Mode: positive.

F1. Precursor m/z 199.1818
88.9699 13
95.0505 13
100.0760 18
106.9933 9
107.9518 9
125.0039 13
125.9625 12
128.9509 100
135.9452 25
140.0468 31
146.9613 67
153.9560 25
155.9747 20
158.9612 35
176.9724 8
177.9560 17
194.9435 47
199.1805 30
No confident match or formula. RT 526 s.

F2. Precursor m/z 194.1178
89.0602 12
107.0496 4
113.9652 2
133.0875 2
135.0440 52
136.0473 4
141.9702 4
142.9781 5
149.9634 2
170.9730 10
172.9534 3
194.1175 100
Composition C11H16NO2+; not identified further. (p = 0.90). RT 528 s.
Fragment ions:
194.1175: C11H16NO2+ (precursor)
135.0440: C8H7O2+
107.0496: C7H7O+

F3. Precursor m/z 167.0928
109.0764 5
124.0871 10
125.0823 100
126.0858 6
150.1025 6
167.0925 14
C7H11N4O+; most likely C7H10N4O as [M+H]+. No structure assigned. (p = 0.95). RT 456 s.
Candidates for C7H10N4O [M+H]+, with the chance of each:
0.06 CC(=O)Nc1nc(C)nc(C)n1 (in silico)
0.05 CC(=O)Nc1nnc(C)c(C)n1 (in silico)
0.04 N-[6-(methylamino)pyrimidin-4-yl]acetamide, CNc1cc(NC(C)=O)ncn1
0.85 not listed
Fragment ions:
167.0925: C7H11N4O+ (precursor)
125.0823: C5H9N4+
124.0871: C6H10N3+
109.0764: C6H9N2+

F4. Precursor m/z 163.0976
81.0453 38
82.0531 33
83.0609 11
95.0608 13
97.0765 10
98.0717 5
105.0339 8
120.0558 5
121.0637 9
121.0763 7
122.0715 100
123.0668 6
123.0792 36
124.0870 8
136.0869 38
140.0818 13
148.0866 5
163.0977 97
Composition C8H11N4+; not identified further. (p = 1.00). RT 415 s.
Fragment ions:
163.0977: C8H11N4+ (precursor)
136.0869: C7H10N3+
124.0870: C6H10N3+
123.0792: C6H9N3+•
123.0668: C5H7N4+
122.0715: C6H8N3+
121.0763: C7H9N2+
120.0558: C6H6N3+
98.0717: C4H8N3+
97.0765: C5H9N2+
95.0608: C5H7N2+
83.0609: C4H7N2+
81.0453: C4H5N2+

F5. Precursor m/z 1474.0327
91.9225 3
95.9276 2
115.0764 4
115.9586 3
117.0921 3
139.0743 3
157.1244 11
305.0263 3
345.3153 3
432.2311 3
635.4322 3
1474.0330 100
Unknown. RT 416 s.

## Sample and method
Listed for the study as a whole: Homo sapiens, environmental samples
Mass spectrometer: Orbitrap (Q-Exactive)
Study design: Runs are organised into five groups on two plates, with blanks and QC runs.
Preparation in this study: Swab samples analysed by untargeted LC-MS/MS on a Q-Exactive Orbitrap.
Material: swab
Accession: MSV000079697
